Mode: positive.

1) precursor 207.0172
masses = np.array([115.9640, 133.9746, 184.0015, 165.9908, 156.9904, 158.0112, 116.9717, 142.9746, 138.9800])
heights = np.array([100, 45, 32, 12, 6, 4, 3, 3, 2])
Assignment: No confident match or formula. Observed at 17.5 min.

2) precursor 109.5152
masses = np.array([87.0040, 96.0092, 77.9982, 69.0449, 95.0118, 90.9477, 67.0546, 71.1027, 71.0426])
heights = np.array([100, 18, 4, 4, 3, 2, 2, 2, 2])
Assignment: No confident match or formula. Observed at 17.6 min.

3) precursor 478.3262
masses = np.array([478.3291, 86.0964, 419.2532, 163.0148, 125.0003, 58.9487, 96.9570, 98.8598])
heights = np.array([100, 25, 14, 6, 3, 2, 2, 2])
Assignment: Lipid LPC 16:0 (C24H50NO7P, [M+H-H2O]+); chains and positions are not fixed. Observed at 17.6 min.
Peak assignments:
- m/z 478.3291 precursor
- m/z 163.0148 C5H8O4P+
- m/z 125.0003 C2H6O4P+
- m/z 86.0964 C5H12N+

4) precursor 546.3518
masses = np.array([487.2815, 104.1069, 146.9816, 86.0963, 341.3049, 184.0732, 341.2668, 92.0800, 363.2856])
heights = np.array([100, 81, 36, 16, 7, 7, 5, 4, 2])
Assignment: [M+Na]+ of LPC 18:0, C26H54NO7P; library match, given at the level the spectrum supports. Branching and the place of the chain on the backbone are not determined. Observed at 16.5 min.
Peak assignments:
- m/z 341.3049 C21H41O3+
- m/z 146.9816 C2H5NaO4P+
- m/z 104.1069 C5H14NO+
- m/z 86.0963 C5H12N+

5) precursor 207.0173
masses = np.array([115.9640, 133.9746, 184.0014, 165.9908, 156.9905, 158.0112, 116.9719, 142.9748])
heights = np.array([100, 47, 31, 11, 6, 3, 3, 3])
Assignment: Unknown. Observed at 16.1 min.

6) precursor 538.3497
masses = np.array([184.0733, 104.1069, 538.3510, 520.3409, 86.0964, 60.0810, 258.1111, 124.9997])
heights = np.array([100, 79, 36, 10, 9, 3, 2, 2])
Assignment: Lipid LPC 18:1;O (C26H52NO8P, [M+H]+); chains and positions are not fixed. Observed at 18.1 min.
Peak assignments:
- m/z 538.3510 precursor
- m/z 520.3409 C26H51NO7P+
- m/z 184.0733 C5H15NO4P+
- m/z 104.1069 C5H14NO+
- m/z 86.0964 C5H12N+

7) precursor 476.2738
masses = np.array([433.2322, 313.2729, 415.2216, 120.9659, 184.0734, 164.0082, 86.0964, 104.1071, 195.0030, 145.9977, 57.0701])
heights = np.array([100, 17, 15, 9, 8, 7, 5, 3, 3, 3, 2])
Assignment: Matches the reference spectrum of LPE 16:0: C21H44NO7P, ion [M+Na]+. Observed at 18.0 min.
Peak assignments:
- m/z 433.2322 C19H39NaO7P+
- m/z 415.2216 C19H37NaO6P+
- m/z 313.2729 C19H37O3+
- m/z 195.0030 C3H9NaO6P+
- m/z 164.0082 C2H8NNaO4P+
- m/z 145.9977 C2H6NNaO3P+

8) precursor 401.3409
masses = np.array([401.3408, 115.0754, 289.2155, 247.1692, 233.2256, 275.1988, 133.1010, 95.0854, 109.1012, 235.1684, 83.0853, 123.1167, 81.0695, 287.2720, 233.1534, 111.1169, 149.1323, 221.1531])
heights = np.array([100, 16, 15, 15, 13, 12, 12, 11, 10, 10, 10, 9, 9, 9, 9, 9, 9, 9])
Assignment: Level 4: C27H45O2+. Observed at 17.0 min.
Peak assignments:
- m/z 401.3408 precursor
- m/z 289.2155 C19H29O2+
- m/z 247.1692 C16H23O2+
- m/z 235.1684 C15H23O2+
- m/z 233.2256 C17H29+
- m/z 233.1534 C15H21O2+
- m/z 221.1531 C14H21O2+
- m/z 149.1323 C11H17+
- m/z 133.1010 C10H13+
- m/z 123.1167 C9H15+
- m/z 115.0754 C6H11O2+
- m/z 111.1169 C8H15+
- m/z 109.1012 C8H13+
- m/z 95.0854 C7H11+
- m/z 83.0853 C6H11+
- m/z 81.0695 C6H9+

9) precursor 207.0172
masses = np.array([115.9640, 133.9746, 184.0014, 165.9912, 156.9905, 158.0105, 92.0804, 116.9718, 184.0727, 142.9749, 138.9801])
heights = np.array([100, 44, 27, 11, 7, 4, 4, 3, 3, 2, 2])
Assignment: No annotation. Observed at 17.7 min.

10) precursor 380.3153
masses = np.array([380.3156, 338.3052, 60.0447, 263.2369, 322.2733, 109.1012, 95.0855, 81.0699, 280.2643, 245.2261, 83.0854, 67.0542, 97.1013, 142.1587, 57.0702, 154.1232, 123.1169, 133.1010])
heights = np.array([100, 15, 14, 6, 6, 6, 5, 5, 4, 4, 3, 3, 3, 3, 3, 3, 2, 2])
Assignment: Composition C23H42NO3+; not identified further. Observed at 16.8 min.
Peak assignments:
- m/z 380.3156 precursor
- m/z 338.3052 C21H40NO2+
- m/z 322.2733 C20H36NO2+
- m/z 280.2643 C18H34NO+
- m/z 263.2369 C18H31O+
- m/z 245.2261 C18H29+
- m/z 154.1232 C9H16NO+
- m/z 142.1587 C9H20N+
- m/z 133.1010 C10H13+
- m/z 123.1169 C9H15+
- m/z 109.1012 C8H13+
- m/z 97.1013 C7H13+
- m/z 95.0855 C7H11+
- m/z 83.0854 C6H11+
- m/z 81.0699 C6H9+
- m/z 67.0542 C5H7+
- m/z 60.0447 C2H6NO+
- m/z 57.0702 C4H9+

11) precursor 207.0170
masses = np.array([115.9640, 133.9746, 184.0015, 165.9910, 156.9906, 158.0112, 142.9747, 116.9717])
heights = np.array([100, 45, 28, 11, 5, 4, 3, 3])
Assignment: Not annotated. Observed at 17.3 min.

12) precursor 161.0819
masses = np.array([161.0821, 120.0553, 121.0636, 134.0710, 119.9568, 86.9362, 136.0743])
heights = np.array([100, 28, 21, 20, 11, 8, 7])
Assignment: Composition C8H9N4+; not identified further. Observed at 16.8 min.
Peak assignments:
- m/z 161.0821 precursor
- m/z 136.0743 C6H8N4+•
- m/z 134.0710 C7H8N3+
- m/z 121.0636 C6H7N3+•
- m/z 120.0553 C6H6N3+

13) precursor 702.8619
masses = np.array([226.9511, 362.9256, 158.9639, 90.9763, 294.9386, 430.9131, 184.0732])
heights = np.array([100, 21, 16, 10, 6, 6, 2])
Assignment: Not annotated. Observed at 18.0 min.

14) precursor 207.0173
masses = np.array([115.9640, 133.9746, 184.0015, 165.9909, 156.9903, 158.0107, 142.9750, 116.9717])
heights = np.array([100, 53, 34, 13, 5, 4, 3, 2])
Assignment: No confident match or formula. Observed at 16.4 min.

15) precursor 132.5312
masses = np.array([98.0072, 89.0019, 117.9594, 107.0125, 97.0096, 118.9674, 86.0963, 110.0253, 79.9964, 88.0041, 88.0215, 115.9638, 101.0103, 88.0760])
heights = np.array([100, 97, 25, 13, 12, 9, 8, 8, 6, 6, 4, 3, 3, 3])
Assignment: Not annotated. Observed at 17.7 min.

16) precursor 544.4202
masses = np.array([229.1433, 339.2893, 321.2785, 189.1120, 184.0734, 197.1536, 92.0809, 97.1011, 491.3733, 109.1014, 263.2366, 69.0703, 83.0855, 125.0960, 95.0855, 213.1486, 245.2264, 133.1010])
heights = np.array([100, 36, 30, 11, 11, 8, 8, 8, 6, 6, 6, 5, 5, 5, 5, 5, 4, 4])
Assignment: Likely formula C30H54O7 ([M+NH4]+, ion C30H58NO7+). Likely class: Fatty Acyls. Observed at 16.1 min.
Peak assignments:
- m/z 491.3733 C30H51O5+
- m/z 339.2893 C21H39O3+
- m/z 321.2785 C21H37O2+
- m/z 263.2366 C18H31O+
- m/z 245.2264 C18H29+
- m/z 229.1433 C12H21O4+
- m/z 213.1486 C12H21O3+
- m/z 197.1536 C12H21O2+
- m/z 189.1120 C9H17O4+
- m/z 184.0734 C9H12O4+•
- m/z 133.1010 C10H13+
- m/z 125.0960 C8H13O+
- m/z 109.1014 C8H13+
- m/z 97.1011 C7H13+
- m/z 95.0855 C7H11+
- m/z 83.0855 C6H11+
- m/z 69.0703 C5H9+

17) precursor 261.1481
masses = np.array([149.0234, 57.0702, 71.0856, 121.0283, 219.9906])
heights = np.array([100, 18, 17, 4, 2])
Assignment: Composition C16H21O3+; not identified further. Likely class: Benzene and substituted derivatives. Observed at 17.8 min.
Peak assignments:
- m/z 149.0234 C8H5O3+
- m/z 71.0856 C5H11+
- m/z 57.0702 C4H9+

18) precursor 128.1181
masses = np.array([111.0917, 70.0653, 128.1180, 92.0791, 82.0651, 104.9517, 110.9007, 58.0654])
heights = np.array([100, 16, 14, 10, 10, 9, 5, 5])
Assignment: Composition C6H14N3+; not identified further. Observed at 16.5 min.
Peak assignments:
- m/z 128.1180 precursor
- m/z 111.0917 C6H11N2+
- m/z 82.0651 C5H8N+
- m/z 70.0653 C4H8N+
- m/z 58.0654 C3H8N+

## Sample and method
Source: Homo sapiens
Sample: material: serum (reference material SRM 971); method: LC-MS/MS positive, data-dependent MS2 setting IE1
Dataset: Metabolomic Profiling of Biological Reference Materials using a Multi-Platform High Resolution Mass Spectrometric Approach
Keywords: Metabolomics, Biofluid
Repository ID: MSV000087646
